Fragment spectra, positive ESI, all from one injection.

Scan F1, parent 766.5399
[95.0863,2] | [133.0996,3] | [184.0732,100] | [185.0750,6] | [328.2626,4] | [341.3062,13] C24H39N+• | [342.3082,3] | [359.2580,2] | [625.5189,68] C41H69O4+ | [626.5237,32] | [627.5284,9] | [707.5022,3]
ID: Composition C43H77NO8P+; not identified further. Likely class: Glycerophospholipids. Confidence 0.99. Retention 561 s.

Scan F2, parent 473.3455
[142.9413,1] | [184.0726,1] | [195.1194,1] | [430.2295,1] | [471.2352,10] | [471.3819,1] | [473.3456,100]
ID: Unknown. Retention 473 s.

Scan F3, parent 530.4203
[67.0542,1] C5H7+ | [79.0545,3] C6H7+ | [81.0700,4] C6H9+ | [85.0283,17] C4H5O2+ | [91.0531,3] C7H7+ | [93.0697,5] C7H9+ | [95.0860,7] C7H11+ | [105.0691,3] C8H9+ | [107.0845,3] C8H11+ | [109.1008,5] C8H13+ | [119.0860,4] C9H11+ | [121.1008,6] C9H13+ | [123.1175,1] C9H15+ | [131.0850,2] C10H11+ | [133.1010,5] C10H13+ | [135.1161,3] C10H15+ | [142.9386,3] | [144.1021,9] C7H14NO2+ | [145.1031,2] | [147.1160,4] C11H15+ | [149.1320,2] C11H17+ | [161.1316,3] C12H17+ | [163.1478,1] C12H19+ | [173.1324,1] C13H17+ | [175.1486,2] C13H19+ | [189.1624,1] C14H21+ | [409.3336,2] C28H43NO+• | [530.4203,100] C33H56NO4+ precursor
ID: CAR 26:5, C33H55NO4, [M+H]+; acylcarnitine by its class-specific fragments. Retention 500 s.

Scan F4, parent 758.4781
[184.0731,100] | [185.0767,6] | [333.2434,6] | [617.4562,23] C41H61O4+ | [618.4594,11] | [619.4627,2]
ID: Precursor ion composition C43H69NO8P+; no structure assigned. Retention 561 s.

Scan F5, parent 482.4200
[85.0281,42] C4H5O2+ | [97.1005,7] C7H13+ | [109.1023,4] | [144.1011,11] C7H14NO2+ | [184.0730,5] | [297.2106,4] | [423.3466,4] C26H47O4+ loss of C3H9N | [480.5170,18] | [482.4205,100] C29H56NO4+ precursor
ID: [M+H]+ of CAR 22:1, C29H55NO4 (rule-based lipid annotation). Double-bond position and branching are not determined. Retention 528 s.

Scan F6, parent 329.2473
[91.0546,27] C7H7+ | [93.0679,27] | [95.0854,24] C7H11+ | [105.0690,34] C8H9+ | [107.0852,38] C8H11+ | [117.0687,31] C9H9+ | [119.0857,41] C9H11+ | [121.1014,37] C9H13+ | [131.0856,69] C10H11+ | [133.1003,63] C10H13+ | [135.0803,19] C9H11O+ | [135.1152,23] | [143.0856,25] C11H11+ | [145.1002,72] C11H13+ | [147.1167,51] C11H15+ | [149.1316,24] C11H17+ | [157.1026,19] | [159.1156,33] C12H15+ | [161.1318,40] C12H17+ | [171.1163,27] C13H15+ | [173.1326,30] C13H17+ | [175.1466,21] | [187.1475,23] C14H19+ | [189.1623,19] | [201.1645,24] | [215.1803,28] | [269.2257,21] C20H29+ loss of C2H4O2 | [329.2486,100] C22H33O2+ precursor
ID: Composition C22H33O2+; not identified further. Confidence 1.00. Retention 506 s.

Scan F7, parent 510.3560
[89.0599,7] | [109.1012,5] C8H13+ | [125.1340,5] | [133.0829,5] | [168.0772,5] C5H15NO3P+ | [313.3123,6] | [338.3381,12] | [367.3252,6] | [368.3219,5] | [369.3376,100] | [370.3424,22] | [371.3362,7] | [507.3302,78] | [508.3310,37]
ID: lysophosphatidylethanolamine; LPE 20:0; C25H52NO7P; [M+H]+. The spectrum gives chain length, not branching or attachment site. Retention 460 s.

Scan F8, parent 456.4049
[85.0286,50] C4H5O2+ | [86.0334,2] | [144.1014,14] C7H14NO2+ | [145.1047,1] | [184.0721,2] | [295.2948,2] | [313.3104,3] C20H41O2+ | [397.3359,19] | [398.3359,4] | [399.3430,1] | [456.4041,100] C27H54NO4+ precursor
ID: Composition C27H54NO4+; not identified further. Likely class: Fatty Acyls. Confidence 1.00. Retention 523 s.

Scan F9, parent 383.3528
[67.0534,6] C5H7+ | [107.0853,6] C8H11+ | [109.1013,100] C8H13+ | [110.1021,12] | [184.0733,12] | [264.2655,5] | [324.3267,6]
ID: Ion C24H47O3+, likely [M+H]+ of C24H46O3; structure open. Confidence 0.96. Retention 551 s.

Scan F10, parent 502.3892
[79.0536,1] C6H7+ | [81.0712,3] | [85.0285,13] C4H5O2+ | [91.0537,2] C7H7+ | [93.0706,4] C7H9+ | [95.0859,4] C7H11+ | [105.0699,3] C8H9+ | [107.0853,5] C8H11+ | [109.1003,3] C8H13+ | [119.0840,5] | [120.0893,1] | [121.1010,5] C9H13+ | [131.0857,2] C10H11+ | [133.0991,3] | [135.1162,5] C10H15+ | [144.1025,9] C7H14NO2+ | [145.1004,2] C11H13+ | [147.1176,4] | [149.1307,2] | [161.1321,3] C12H17+ | [173.1308,1] | [175.1470,2] C13H19+ | [189.1646,1] | [306.2794,3] C20H36NO+ | [421.2027,1] | [453.2927,5] | [453.7943,3] | [502.3895,100] C31H52NO4+ precursor
ID: Composition C31H52NO4+; not identified further. Confidence 0.97. Retention 466 s.

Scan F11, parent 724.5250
[93.0694,4] | [107.0848,4] | [109.1005,4] C8H13+ | [119.0856,5] C9H11+ | [129.0552,4] | [131.0857,4] C10H11+ | [133.1025,4] | [175.1482,3] | [184.0732,84] | [185.0758,7] | [203.1799,8] C15H23+ | [266.2848,9] C18H36N+ | [269.2263,3] | [279.2689,14] | [280.2708,4] | [330.2780,4] C22H36NO+ | [337.2732,4] | [361.2741,100] C23H37O3+ | [362.2774,30] | [364.2624,24] C25H34NO+ | [365.2645,6] | [438.3012,4] | [542.4905,13] C36H64NO2+ | [543.4930,4] | [583.5090,12] C39H67O3+ | [584.5060,4] | [666.4816,16] C38H69NO6P+ loss of C3H6O | [667.4836,6]
ID: Composition C41H75NO7P+; not identified further. Likely class: Glycerophospholipids. Confidence 0.99. Retention 558 s.

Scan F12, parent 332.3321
[91.0539,54] C7H7+ | [92.0572,5] | [149.0578,4] | [240.2682,93] C16H34N+ loss of C7H8 | [241.2715,17] | [332.3314,100] C23H42N+ precursor
ID: [M]+ of C23H42N: Benzyl-dimethyl-tetradecylammonium, CCCCCCCCCCCCCC[N+](C)(C)Cc1ccccc1, or an isomer much like it. Likely class: Benzene and substituted derivatives. Confidence 0.97. Retention 453 s.
Structure candidates for C23H42N [M]+, most likely first: 0.97 Benzyl-dimethyl-tetradecylammonium, CCCCCCCCCCCCCC[N+](C)(C)Cc1ccccc1 | 0.03 other

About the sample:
Source given for the study: food metagenome
Instrument: maXis
Preparation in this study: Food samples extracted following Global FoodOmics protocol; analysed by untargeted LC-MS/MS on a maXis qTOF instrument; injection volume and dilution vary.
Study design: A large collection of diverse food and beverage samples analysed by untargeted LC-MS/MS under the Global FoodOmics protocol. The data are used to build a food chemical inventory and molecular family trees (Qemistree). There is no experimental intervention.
Material: rock fish
Project: GFOP - subsets - Qemistree
